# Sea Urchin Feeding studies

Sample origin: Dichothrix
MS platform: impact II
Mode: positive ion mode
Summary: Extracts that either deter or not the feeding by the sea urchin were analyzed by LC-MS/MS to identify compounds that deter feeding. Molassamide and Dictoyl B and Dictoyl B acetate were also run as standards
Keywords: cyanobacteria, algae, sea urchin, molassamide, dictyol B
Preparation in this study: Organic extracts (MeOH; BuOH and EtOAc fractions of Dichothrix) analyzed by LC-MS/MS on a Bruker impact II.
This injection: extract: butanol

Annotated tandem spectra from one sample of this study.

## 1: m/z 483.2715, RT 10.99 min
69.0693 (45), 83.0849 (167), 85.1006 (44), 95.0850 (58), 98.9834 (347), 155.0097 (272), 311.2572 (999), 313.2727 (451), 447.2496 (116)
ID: C22H44O9P+; most likely C22H43O9P as [M+H]+. No structure assigned. Likely class: Glycerophospholipids.
Peak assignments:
- m/z 69.0693 C5H9+
- m/z 83.0849 C6H11+
- m/z 85.1006 C6H13+
- m/z 95.0850 C7H11+
- m/z 98.9834 H4O4P+
- m/z 155.0097 C3H8O5P+
- m/z 311.2572 C19H35O3+
- m/z 313.2727 C19H37O3+
- m/z 447.2496 C22H40O7P+

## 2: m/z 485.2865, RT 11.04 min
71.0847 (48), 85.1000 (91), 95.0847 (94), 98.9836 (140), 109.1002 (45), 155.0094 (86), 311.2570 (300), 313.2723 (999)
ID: [M+H]+ of LPG 16:0, C22H45O9P.
Peak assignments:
- m/z 71.0847 C5H11+
- m/z 85.1000 C6H13+
- m/z 95.0847 C7H11+
- m/z 98.9836 H4O4P+
- m/z 109.1002 C8H13+
- m/z 155.0094 C3H8O5P+
- m/z 311.2570 C19H35O3+
- m/z 313.2723 C19H37O3+

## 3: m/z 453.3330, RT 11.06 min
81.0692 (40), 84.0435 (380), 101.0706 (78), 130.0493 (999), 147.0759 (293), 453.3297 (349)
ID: The ion is C25H45N2O5+.
Peak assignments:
- m/z 81.0692 C6H9+
- m/z 84.0435 C4H6NO+
- m/z 101.0706 C4H9N2O+
- m/z 130.0493 C5H8NO3+
- m/z 147.0759 C5H11N2O3+
- m/z 453.3297 C25H45N2O5+ (precursor)

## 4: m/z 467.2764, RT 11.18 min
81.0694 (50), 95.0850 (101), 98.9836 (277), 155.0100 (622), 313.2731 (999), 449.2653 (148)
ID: The ion is C22H44O8P+.
Peak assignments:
- m/z 81.0694 C6H9+
- m/z 95.0850 C7H11+
- m/z 98.9836 H4O4P+
- m/z 155.0100 C3H8O5P+
- m/z 313.2731 C19H37O3+
- m/z 449.2653 C22H42O7P+

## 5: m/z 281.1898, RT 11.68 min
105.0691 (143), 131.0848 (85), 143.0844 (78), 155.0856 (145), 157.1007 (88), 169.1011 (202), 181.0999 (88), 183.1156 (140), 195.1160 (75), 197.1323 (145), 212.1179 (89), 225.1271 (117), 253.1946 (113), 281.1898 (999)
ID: The ion is C20H25O+.
Peak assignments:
- m/z 105.0691 C8H9+
- m/z 131.0848 C10H11+
- m/z 143.0844 C11H11+
- m/z 155.0856 C12H11+
- m/z 157.1007 C12H13+
- m/z 169.1011 C13H13+
- m/z 181.0999 C14H13+
- m/z 183.1156 C14H15+
- m/z 195.1160 C15H15+
- m/z 197.1323 C15H17+
- m/z 225.1271 C16H17O+
- m/z 253.1946 C19H25+
- m/z 281.1898 C20H25O+ (precursor)

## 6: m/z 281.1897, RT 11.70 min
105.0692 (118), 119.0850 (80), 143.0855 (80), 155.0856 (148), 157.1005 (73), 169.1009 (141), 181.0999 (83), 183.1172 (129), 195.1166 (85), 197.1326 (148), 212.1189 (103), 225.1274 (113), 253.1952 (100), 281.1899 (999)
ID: The ion is C20H25O+.
Peak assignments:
- m/z 105.0692 C8H9+
- m/z 119.0850 C9H11+
- m/z 143.0855 C11H11+
- m/z 155.0856 C12H11+
- m/z 157.1005 C12H13+
- m/z 169.1009 C13H13+
- m/z 181.0999 C14H13+
- m/z 183.1172 C14H15+
- m/z 195.1166 C15H15+
- m/z 197.1326 C15H17+
- m/z 212.1189 C15H16O+•
- m/z 225.1274 C16H17O+
- m/z 253.1952 C19H25+
- m/z 281.1899 C20H25O+ (precursor)

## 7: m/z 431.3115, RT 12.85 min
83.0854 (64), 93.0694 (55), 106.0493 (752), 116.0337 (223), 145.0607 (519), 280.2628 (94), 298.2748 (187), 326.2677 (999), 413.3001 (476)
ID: C22H43N2O6+; most likely C22H42N2O6 as [M+H]+. No structure assigned. Likely class: Carboxylic acids and derivatives.
Possible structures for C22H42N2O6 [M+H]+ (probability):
- N-3-hydroxy-13-methyl-hexadecanoyl glycyl-serine, CC(C)CCCCCCCCCCCC(O)CC(=O)NCC(=O)NC(CO)C(=O)O, p=46%
- CCCCCCCCCCCCCCC(O)CC(=O)NCC(=O)NC(CO)C(=O)O (in silico), p=4%
- not listed, p=50%
Peak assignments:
- m/z 83.0854 C6H11+
- m/z 93.0694 C7H9+
- m/z 106.0493 C3H8NO3+
- m/z 116.0337 C4H6NO3+
- m/z 145.0607 C5H9N2O3+
- m/z 280.2628 C18H34NO+
- m/z 298.2748 C18H36NO2+
- m/z 326.2677 C19H36NO3+
- m/z 413.3001 C22H41N2O5+

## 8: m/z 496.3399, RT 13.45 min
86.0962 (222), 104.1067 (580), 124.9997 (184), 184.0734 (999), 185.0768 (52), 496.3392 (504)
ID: Fragments are those of a lysophosphatidylcholine. Mass fits LPC 16:0, C24H50NO7P, as [M+H]+.
Peak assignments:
- m/z 86.0962 C5H12N+
- m/z 104.1067 C5H14NO+
- m/z 124.9997 C2H6O4P+
- m/z 184.0734 C5H15NO4P+
- m/z 496.3392 C24H51NO7P+ (precursor)

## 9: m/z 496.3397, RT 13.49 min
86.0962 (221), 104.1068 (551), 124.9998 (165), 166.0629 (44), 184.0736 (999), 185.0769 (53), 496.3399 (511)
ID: lysophosphatidylcholine; LPC 16:0; C24H50NO7P; [M+H]+.
Peak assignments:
- m/z 86.0962 C5H12N+
- m/z 104.1068 C5H14NO+
- m/z 124.9998 C2H6O4P+
- m/z 166.0629 C5H13NO3P+
- m/z 184.0736 C5H15NO4P+
- m/z 496.3399 C24H51NO7P+ (precursor)

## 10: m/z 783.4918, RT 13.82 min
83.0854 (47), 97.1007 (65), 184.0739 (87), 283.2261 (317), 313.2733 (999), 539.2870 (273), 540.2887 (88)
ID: No confident match or formula.

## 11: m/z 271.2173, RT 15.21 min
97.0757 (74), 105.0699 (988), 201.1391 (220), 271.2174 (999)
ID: The ion is C18H27N2+.
Peak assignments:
- m/z 97.0757 C5H9N2+
- m/z 105.0699 C8H9+
- m/z 201.1391 C13H17N2+
- m/z 271.2174 C18H27N2+ (precursor)

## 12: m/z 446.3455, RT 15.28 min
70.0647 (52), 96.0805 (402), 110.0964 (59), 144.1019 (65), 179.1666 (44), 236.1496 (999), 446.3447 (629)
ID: LDGTS 14:0, C24H47NO6, [M+H]+; lyso-DGTS or lyso-DGTA betaine lipid by its class-specific fragments.
Peak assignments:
- m/z 70.0647 C4H8N+
- m/z 96.0805 C6H10N+
- m/z 110.0964 C7H12N+
- m/z 144.1019 C7H14NO2+
- m/z 236.1496 C10H22NO5+
- m/z 446.3447 C24H48NO6+ (precursor)

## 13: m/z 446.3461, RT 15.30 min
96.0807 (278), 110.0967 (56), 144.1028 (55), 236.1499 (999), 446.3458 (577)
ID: [M+H]+ of LDGTS 14:0, C24H47NO6 (rule-based lipid annotation).
Peak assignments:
- m/z 96.0807 C6H10N+
- m/z 110.0967 C7H12N+
- m/z 236.1499 C10H22NO5+
- m/z 446.3458 C24H48NO6+ (precursor)

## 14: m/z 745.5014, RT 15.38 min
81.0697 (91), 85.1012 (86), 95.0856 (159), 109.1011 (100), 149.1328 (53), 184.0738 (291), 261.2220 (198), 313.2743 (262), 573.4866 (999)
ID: C40H74O10P+; most likely C40H73O10P as [M+H]+. No structure assigned.
Peak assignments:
- m/z 81.0697 C6H9+
- m/z 85.1012 C6H13+
- m/z 95.0856 C7H11+
- m/z 109.1011 C8H13+
- m/z 149.1328 C11H17+
- m/z 261.2220 C18H29O+
- m/z 313.2743 C19H37O3+
- m/z 573.4866 C37H65O4+

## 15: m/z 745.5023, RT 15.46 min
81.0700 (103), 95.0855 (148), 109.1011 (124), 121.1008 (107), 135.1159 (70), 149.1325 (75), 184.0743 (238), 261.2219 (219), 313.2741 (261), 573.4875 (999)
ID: C40H74O10P+; most likely C40H73O10P as [M+H]+. No structure assigned.
Peak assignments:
- m/z 81.0700 C6H9+
- m/z 95.0855 C7H11+
- m/z 109.1011 C8H13+
- m/z 121.1008 C9H13+
- m/z 135.1159 C10H15+
- m/z 149.1325 C11H17+
- m/z 261.2219 C18H29O+
- m/z 313.2741 C19H37O3+
- m/z 573.4875 C37H65O4+

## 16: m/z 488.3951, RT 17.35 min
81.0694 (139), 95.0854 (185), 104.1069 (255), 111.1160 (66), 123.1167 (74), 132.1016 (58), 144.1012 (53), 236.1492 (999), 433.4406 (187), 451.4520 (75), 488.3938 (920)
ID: lyso-DGTS or lyso-DGTA betaine lipid; LDGTS 17:0; C27H53NO6; [M+H]+.
Peak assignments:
- m/z 81.0694 C6H9+
- m/z 95.0854 C7H11+
- m/z 111.1160 C8H15+
- m/z 123.1167 C9H15+
- m/z 132.1016 C6H14NO2+
- m/z 144.1012 C7H14NO2+
- m/z 236.1492 C10H22NO5+
- m/z 488.3938 C27H54NO6+ (precursor)

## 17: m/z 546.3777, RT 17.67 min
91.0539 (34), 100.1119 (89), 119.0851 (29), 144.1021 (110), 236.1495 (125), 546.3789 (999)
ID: Level 3: LDGTS 22:6 | C32H51NO6 | [M+H]+.
Peak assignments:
- m/z 91.0539 C7H7+
- m/z 100.1119 C6H14N+
- m/z 119.0851 C9H11+
- m/z 144.1021 C7H14NO2+
- m/z 236.1495 C10H22NO5+
- m/z 546.3789 C32H52NO6+ (precursor)

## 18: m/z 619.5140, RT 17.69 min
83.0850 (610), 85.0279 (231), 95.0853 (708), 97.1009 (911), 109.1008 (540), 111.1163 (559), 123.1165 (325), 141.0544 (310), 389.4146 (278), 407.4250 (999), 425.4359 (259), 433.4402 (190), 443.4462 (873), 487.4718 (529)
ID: C35H71O8+; most likely C35H70O8 as [M+H]+. No structure assigned.
Peak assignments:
- m/z 83.0850 C6H11+
- m/z 85.0279 C4H5O2+
- m/z 95.0853 C7H11+
- m/z 97.1009 C7H13+
- m/z 109.1008 C8H13+
- m/z 111.1163 C8H15+
- m/z 123.1165 C9H15+
- m/z 141.0544 C7H9O3+
- m/z 407.4250 C28H55O+
- m/z 425.4359 C28H57O2+
- m/z 443.4462 C28H59O3+
- m/z 487.4718 C30H63O4+

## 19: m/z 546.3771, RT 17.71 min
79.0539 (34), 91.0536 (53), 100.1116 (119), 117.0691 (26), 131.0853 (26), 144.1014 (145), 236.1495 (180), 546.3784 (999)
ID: LDGTS 22:6, C32H51NO6, [M+H]+; lyso-DGTS or lyso-DGTA betaine lipid by its class-specific fragments.
Peak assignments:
- m/z 79.0539 C6H7+
- m/z 91.0536 C7H7+
- m/z 100.1116 C6H14N+
- m/z 117.0691 C9H9+
- m/z 131.0853 C10H11+
- m/z 144.1014 C7H14NO2+
- m/z 236.1495 C10H22NO5+
- m/z 546.3784 C32H52NO6+ (precursor)

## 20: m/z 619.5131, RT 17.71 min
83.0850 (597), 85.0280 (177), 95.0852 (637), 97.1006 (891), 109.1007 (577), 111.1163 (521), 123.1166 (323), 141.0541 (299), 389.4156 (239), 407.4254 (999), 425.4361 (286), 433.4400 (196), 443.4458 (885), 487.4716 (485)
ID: C35H71O8+; most likely C35H70O8 as [M+H]+. No structure assigned.
Peak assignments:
- m/z 83.0850 C6H11+
- m/z 85.0280 C4H5O2+
- m/z 95.0852 C7H11+
- m/z 97.1006 C7H13+
- m/z 109.1007 C8H13+
- m/z 111.1163 C8H15+
- m/z 123.1166 C9H15+
- m/z 141.0541 C7H9O3+
- m/z 407.4254 C28H55O+
- m/z 425.4361 C28H57O2+
- m/z 443.4458 C28H59O3+
- m/z 487.4716 C30H63O4+

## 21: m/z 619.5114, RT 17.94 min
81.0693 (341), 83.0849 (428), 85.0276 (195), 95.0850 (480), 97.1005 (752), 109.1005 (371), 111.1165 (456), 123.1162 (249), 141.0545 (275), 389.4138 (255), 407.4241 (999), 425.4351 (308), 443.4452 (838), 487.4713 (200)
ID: C35H71O8+; most likely C35H70O8 as [M+H]+. No structure assigned.
Peak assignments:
- m/z 81.0693 C6H9+
- m/z 83.0849 C6H11+
- m/z 85.0276 C4H5O2+
- m/z 95.0850 C7H11+
- m/z 97.1005 C7H13+
- m/z 109.1005 C8H13+
- m/z 111.1165 C8H15+
- m/z 123.1162 C9H15+
- m/z 141.0545 C7H9O3+
- m/z 407.4241 C28H55O+
- m/z 425.4351 C28H57O2+
- m/z 443.4452 C28H59O3+
- m/z 487.4713 C30H63O4+

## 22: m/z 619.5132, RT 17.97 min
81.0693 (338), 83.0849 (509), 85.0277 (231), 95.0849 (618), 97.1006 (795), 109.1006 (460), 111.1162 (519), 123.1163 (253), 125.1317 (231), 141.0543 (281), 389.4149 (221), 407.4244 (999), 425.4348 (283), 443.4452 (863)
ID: C35H71O8+; most likely C35H70O8 as [M+H]+. No structure assigned.
Peak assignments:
- m/z 81.0693 C6H9+
- m/z 83.0849 C6H11+
- m/z 85.0277 C4H5O2+
- m/z 95.0849 C7H11+
- m/z 97.1006 C7H13+
- m/z 109.1006 C8H13+
- m/z 111.1162 C8H15+
- m/z 123.1163 C9H15+
- m/z 125.1317 C9H17+
- m/z 141.0543 C7H9O3+
- m/z 407.4244 C28H55O+
- m/z 425.4348 C28H57O2+
- m/z 443.4452 C28H59O3+

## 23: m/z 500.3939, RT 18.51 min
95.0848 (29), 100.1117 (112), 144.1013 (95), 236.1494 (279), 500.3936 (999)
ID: The ion is C28H54NO6+.
Peak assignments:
- m/z 95.0848 C7H11+
- m/z 100.1117 C6H14N+
- m/z 144.1013 C7H14NO2+
- m/z 236.1494 C10H22NO5+
- m/z 500.3936 C28H54NO6+ (precursor)

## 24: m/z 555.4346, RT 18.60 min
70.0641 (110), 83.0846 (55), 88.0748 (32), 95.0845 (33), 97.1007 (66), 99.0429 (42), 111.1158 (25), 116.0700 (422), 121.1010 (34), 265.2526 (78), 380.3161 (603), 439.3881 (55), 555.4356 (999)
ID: The ion is C31H59N2O6+.
Peak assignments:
- m/z 70.0641 C4H8N+
- m/z 83.0846 C6H11+
- m/z 88.0748 C4H10NO+
- m/z 95.0845 C7H11+
- m/z 97.1007 C7H13+
- m/z 99.0429 C5H7O2+
- m/z 111.1158 C8H15+
- m/z 116.0700 C5H10NO2+
- m/z 121.1010 C9H13+
- m/z 265.2526 C18H33O+
- m/z 380.3161 C23H42NO3+
- m/z 439.3881 C26H51N2O3+
- m/z 555.4356 C31H59N2O6+ (precursor)

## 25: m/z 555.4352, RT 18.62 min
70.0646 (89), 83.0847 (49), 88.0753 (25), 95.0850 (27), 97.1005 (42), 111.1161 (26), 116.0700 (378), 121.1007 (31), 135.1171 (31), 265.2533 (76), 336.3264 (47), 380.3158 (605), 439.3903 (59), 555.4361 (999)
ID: The ion is C31H59N2O6+.
Peak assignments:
- m/z 70.0646 C4H8N+
- m/z 83.0847 C6H11+
- m/z 88.0753 C4H10NO+
- m/z 95.0850 C7H11+
- m/z 97.1005 C7H13+
- m/z 111.1161 C8H15+
- m/z 116.0700 C5H10NO2+
- m/z 121.1007 C9H13+
- m/z 135.1171 C10H15+
- m/z 265.2533 C18H33O+
- m/z 336.3264 C22H42NO+
- m/z 380.3158 C23H42NO3+
- m/z 439.3903 C26H51N2O3+
- m/z 555.4361 C31H59N2O6+ (precursor)

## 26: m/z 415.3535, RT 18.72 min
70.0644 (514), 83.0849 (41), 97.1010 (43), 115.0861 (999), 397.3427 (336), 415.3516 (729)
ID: C23H47N2O4+; most likely C23H46N2O4 as [M+H]+. No structure assigned. Likely class: Carboxylic acids and derivatives.
Possible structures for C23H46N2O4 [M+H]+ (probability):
- 3-hydroxyoctadecanoyl ornithine, CCCCCCCCCCCCCCCC(O)CC(=O)NC(CCCN)C(=O)O, p=26%
- CCCCCCC(O)CCCCCCCCCCC(=O)NC(CCCN)C(=O)O (in silico), p=6%
- not listed, p=68%
Peak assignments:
- m/z 70.0644 C4H8N+
- m/z 83.0849 C6H11+
- m/z 97.1010 C7H13+
- m/z 115.0861 C5H11N2O+
- m/z 397.3427 C23H45N2O3+
- m/z 415.3516 C23H47N2O4+ (precursor)

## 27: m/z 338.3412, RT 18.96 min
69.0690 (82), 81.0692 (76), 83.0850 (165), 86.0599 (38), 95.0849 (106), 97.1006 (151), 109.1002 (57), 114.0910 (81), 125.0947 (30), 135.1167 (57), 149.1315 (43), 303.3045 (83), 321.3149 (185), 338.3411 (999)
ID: Tentative: FA 22:1 amide (C22H43NO, [M+H]+).
Peak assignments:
- m/z 69.0690 C5H9+
- m/z 81.0692 C6H9+
- m/z 83.0850 C6H11+
- m/z 95.0849 C7H11+
- m/z 97.1006 C7H13+
- m/z 109.1002 C8H13+
- m/z 114.0910 C6H12NO+
- m/z 135.1167 C10H15+
- m/z 149.1315 C11H17+
- m/z 303.3045 C22H39+
- m/z 321.3149 C22H41O+
- m/z 338.3411 C22H44NO+ (precursor)

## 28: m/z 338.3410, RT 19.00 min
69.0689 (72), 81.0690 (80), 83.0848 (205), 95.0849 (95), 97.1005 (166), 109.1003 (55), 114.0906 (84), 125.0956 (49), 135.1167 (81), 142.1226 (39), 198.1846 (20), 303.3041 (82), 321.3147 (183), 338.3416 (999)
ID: [M+H]+ of C22H43NO. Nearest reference: FA 22:1 amide; the fit is partial.
Peak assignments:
- m/z 69.0689 C5H9+
- m/z 81.0690 C6H9+
- m/z 83.0848 C6H11+
- m/z 95.0849 C7H11+
- m/z 97.1005 C7H13+
- m/z 109.1003 C8H13+
- m/z 114.0906 C6H12NO+
- m/z 135.1167 C10H15+
- m/z 303.3041 C22H39+
- m/z 321.3147 C22H41O+
- m/z 338.3416 C22H44NO+ (precursor)

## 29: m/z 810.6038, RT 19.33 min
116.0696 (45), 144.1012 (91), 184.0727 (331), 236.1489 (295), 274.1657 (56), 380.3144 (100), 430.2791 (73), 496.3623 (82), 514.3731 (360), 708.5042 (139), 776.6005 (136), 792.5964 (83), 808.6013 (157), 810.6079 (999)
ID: Fragments are those of a phosphatidylcholine. Mass fits PC 38:4, C46H84NO8P, as [M+H]+.
Peak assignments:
- m/z 116.0696 C5H10NO2+
- m/z 144.1012 C7H14NO2+
- m/z 184.0727 C5H15NO4P+
- m/z 236.1489 C10H22NO5+
- m/z 274.1657 C13H24NO5+
- m/z 380.3144 C23H42NO3+
- m/z 708.5042 C41H73O7P+•

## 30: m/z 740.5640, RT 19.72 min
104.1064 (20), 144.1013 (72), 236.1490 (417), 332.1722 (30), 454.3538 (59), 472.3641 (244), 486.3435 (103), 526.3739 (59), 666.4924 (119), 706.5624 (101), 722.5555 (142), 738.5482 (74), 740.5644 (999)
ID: Formula C42H77NO9 ([M+H]+), rings plus double bonds: 5. No structure assigned.
Peak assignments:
- m/z 104.1064 C5H14NO+
- m/z 144.1013 C7H14NO2+
- m/z 236.1490 C10H22NO5+
- m/z 454.3538 C26H48NO5+
- m/z 472.3641 C26H50NO6+
- m/z 486.3435 C26H48NO7+
- m/z 526.3739 C29H52NO7+
- m/z 666.4924 C38H68NO8+
- m/z 722.5555 C42H76NO8+
- m/z 740.5644 C42H78NO9+ (precursor)

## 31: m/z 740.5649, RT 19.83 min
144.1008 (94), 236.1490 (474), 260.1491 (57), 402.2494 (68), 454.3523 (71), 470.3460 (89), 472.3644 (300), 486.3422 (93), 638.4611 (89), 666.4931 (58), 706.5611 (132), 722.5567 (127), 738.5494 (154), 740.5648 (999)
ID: Formula C42H77NO9 ([M+H]+), rings plus double bonds: 5. No structure assigned.
Peak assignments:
- m/z 144.1008 C7H14NO2+
- m/z 236.1490 C10H22NO5+
- m/z 260.1491 C12H22NO5+
- m/z 402.2494 C20H36NO7+
- m/z 454.3523 C26H48NO5+
- m/z 470.3460 C26H48NO6+
- m/z 472.3644 C26H50NO6+
- m/z 486.3422 C26H48NO7+
- m/z 638.4611 C36H64NO8+
- m/z 666.4931 C38H68NO8+
- m/z 722.5567 C42H76NO8+
- m/z 740.5648 C42H78NO9+ (precursor)

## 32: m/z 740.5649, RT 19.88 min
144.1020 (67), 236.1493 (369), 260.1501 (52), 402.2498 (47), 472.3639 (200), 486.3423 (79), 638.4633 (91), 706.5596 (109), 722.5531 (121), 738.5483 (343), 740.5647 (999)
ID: Level 4: C42H77NO9 | [M+H]+.
Peak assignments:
- m/z 144.1020 C7H14NO2+
- m/z 236.1493 C10H22NO5+
- m/z 260.1501 C12H22NO5+
- m/z 402.2498 C20H36NO7+
- m/z 472.3639 C26H50NO6+
- m/z 486.3423 C26H48NO7+
- m/z 638.4633 C36H64NO8+
- m/z 722.5531 C42H76NO8+
- m/z 740.5647 C42H78NO9+ (precursor)

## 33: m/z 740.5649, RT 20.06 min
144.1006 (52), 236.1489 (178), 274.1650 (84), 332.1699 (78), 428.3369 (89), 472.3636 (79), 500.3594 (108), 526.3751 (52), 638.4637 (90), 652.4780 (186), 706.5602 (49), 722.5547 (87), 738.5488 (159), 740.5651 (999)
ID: Level 4: C42H77NO9 | [M+H]+.
Peak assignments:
- m/z 144.1006 C7H14NO2+
- m/z 236.1489 C10H22NO5+
- m/z 274.1650 C13H24NO5+
- m/z 332.1699 C15H26NO7+
- m/z 428.3369 C24H46NO5+
- m/z 472.3636 C26H50NO6+
- m/z 500.3594 C27H50NO7+
- m/z 526.3751 C29H52NO7+
- m/z 638.4637 C36H64NO8+
- m/z 652.4780 C37H66NO8+
- m/z 722.5547 C42H76NO8+
- m/z 740.5651 C42H78NO9+ (precursor)
